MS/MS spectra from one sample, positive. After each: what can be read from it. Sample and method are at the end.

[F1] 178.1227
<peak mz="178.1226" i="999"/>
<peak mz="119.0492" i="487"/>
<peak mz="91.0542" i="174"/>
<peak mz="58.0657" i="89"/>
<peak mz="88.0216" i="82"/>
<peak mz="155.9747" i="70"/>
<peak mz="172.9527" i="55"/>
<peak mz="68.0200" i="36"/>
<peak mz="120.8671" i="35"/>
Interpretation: Composition C11H16NO+; not identified further. RT = 0.5 min.
Chance of each structure for C11H16NO [M]+: (3-formylphenyl)methyl-trimethylazanium, C[N+](C)(C)Cc1cccc(C=O)c1 (17%); (2-formylphenyl)methyl-trimethylazanium, C[N+](C)(C)Cc1ccccc1C=O (17%); trimethyl(phenacyl)azanium, C[N+](C)(C)CC(=O)c1ccccc1 (16%); (4-formylphenyl)methyl-trimethylazanium, C[N+](C)(C)Cc1ccc(C=O)cc1 (4%); other (46%)
Peak assignments: 58.0657 C3H8N+; 91.0542 C7H7+ (loss of C4H9NO); 119.0492 C8H7O+ (loss of C3H9N); 178.1226 C11H16NO+ precursor

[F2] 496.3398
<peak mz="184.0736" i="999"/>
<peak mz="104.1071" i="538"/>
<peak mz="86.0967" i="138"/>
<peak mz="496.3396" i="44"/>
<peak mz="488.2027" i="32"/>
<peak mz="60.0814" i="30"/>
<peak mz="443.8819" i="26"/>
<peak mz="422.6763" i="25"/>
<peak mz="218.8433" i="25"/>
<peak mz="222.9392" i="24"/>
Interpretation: LPC 16:0, C24H50NO7P, [M+H]+; lysophosphatidylcholine by its class-specific fragments. RT = 2.5 min.
Peak assignments: 86.0967 C5H12N+; 104.1071 C5H14NO+; 184.0736 C5H15NO4P+; 496.3396 C24H51NO7P+ precursor

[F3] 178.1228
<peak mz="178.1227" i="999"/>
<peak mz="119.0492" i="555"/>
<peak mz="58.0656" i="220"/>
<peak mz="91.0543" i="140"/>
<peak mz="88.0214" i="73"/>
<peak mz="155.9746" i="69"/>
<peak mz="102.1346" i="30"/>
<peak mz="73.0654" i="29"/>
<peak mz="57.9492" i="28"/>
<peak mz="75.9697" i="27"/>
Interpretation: Composition C11H16NO+; not identified further. RT = 1.7 min.
Chance of each structure for C11H16NO [M]+: (3-formylphenyl)methyl-trimethylazanium, C[N+](C)(C)Cc1cccc(C=O)c1 (17%); (2-formylphenyl)methyl-trimethylazanium, C[N+](C)(C)Cc1ccccc1C=O (17%); trimethyl(phenacyl)azanium, C[N+](C)(C)CC(=O)c1ccccc1 (16%); (4-formylphenyl)methyl-trimethylazanium, C[N+](C)(C)Cc1ccc(C=O)cc1 (4%); other (46%)
Peak assignments: 58.0656 C3H8N+; 73.0654 C4H9O+; 91.0543 C7H7+ (loss of C4H9NO); 119.0492 C8H7O+ (loss of C3H9N); 178.1227 C11H16NO+ precursor

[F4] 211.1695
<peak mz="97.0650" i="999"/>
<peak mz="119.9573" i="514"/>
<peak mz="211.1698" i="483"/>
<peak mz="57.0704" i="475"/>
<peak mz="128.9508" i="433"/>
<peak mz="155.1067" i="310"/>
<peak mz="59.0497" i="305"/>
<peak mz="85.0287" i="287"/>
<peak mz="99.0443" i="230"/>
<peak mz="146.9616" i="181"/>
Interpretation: C13H23O2+; most likely C13H22O2 as [M+H]+. No structure assigned. RT = 2.5 min.
Peak assignments: 57.0704 C4H9+; 59.0497 C3H7O+; 85.0287 C4H5O2+; 97.0650 C6H9O+; 99.0443 C5H7O2+; 155.1067 C9H15O2+ (loss of C4H8); 211.1698 C13H23O2+ precursor

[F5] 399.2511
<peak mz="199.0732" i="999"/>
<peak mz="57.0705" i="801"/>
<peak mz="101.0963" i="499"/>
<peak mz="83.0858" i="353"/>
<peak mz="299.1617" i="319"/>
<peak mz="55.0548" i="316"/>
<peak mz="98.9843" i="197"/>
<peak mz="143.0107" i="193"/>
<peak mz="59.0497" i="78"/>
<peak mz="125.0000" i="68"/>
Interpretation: Tri(butoxyethyl)phosphate, CCCCOCCOP(=O)(OCCOCCCC)OCCOCCCC or a close isomer (C18H39O7P, [M+H]+). Likely class: Organic phosphoric acids and derivatives. RT = 2.6 min.
Chance of each structure for C18H39O7P [M+H]+: Tri(butoxyethyl)phosphate, CCCCOCCOP(=O)(OCCOCCCC)OCCOCCCC (48%); other (52%)
Peak assignments: 55.0548 C4H7+; 57.0705 C4H9+; 59.0497 C3H7O+; 83.0858 C6H11+; 98.9843 H4O4P+; 101.0963 C6H13O+; 125.0000 C2H6O4P+; 143.0107 C2H8O5P+; 199.0732 C6H16O5P+; 299.1617 C12H28O6P+

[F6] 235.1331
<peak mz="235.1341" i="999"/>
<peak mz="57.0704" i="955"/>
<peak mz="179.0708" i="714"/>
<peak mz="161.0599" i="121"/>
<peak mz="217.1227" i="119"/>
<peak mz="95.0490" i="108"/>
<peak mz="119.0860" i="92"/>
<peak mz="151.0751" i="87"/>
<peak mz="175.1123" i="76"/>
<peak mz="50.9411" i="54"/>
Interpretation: Composition C14H19O3+; not identified further. RT = 2.4 min.
Peak assignments: 57.0704 C4H9+; 95.0490 C6H7O+; 119.0860 C9H11+; 151.0751 C9H11O2+ (loss of C5H8O); 161.0599 C10H9O2+ (loss of C4H10O); 175.1123 C12H15O+ (loss of C2H4O2); 179.0708 C10H11O3+ (loss of C4H8); 217.1227 C14H17O2+ (loss of H2O); 235.1341 C14H19O3+ precursor

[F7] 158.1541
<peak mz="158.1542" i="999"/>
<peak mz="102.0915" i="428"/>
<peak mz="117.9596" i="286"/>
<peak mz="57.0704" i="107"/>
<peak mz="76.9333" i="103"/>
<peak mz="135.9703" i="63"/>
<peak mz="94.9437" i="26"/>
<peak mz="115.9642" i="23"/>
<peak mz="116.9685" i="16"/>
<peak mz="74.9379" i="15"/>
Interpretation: C9H20NO+; most likely C9H19NO as [M+H]+. No structure assigned. RT = 2.3 min.
Peak assignments: 57.0704 C4H9+; 102.0915 C5H12NO+ (loss of C4H8); 158.1542 C9H20NO+ precursor

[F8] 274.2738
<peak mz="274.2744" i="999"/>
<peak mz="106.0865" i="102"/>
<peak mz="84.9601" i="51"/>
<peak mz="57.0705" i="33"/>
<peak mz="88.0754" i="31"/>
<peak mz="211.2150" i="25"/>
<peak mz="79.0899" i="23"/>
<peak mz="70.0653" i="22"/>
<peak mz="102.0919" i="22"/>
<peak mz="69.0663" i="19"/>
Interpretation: C16H36NO2+; most likely C16H35NO2 as [M+H]+. No structure assigned. RT = 2.2 min.
Chance of each structure: Lauryldiethanolamine, CCCCCCCCCCCCN(CCO)CCO as [M+H]+ (46%); Palmitic acid, CCCCCCCCCCCCCCCC(=O)O as [M+NH4]+ (11%); Methyl pentadecanoate, CCCCCCCCCCCCCCC(=O)OC as [M+NH4]+ (5%); other (38%)
Peak assignments: 57.0705 C4H9+; 70.0653 C4H8N+; 88.0754 C4H10NO+; 102.0919 C5H12NO+; 106.0865 C4H12NO2+; 274.2744 C16H36NO2+ precursor

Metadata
Mass spectrometer: Q Exactive
This injection: run type: blank
Dataset: ABX 3D Mouse Plates 22-28
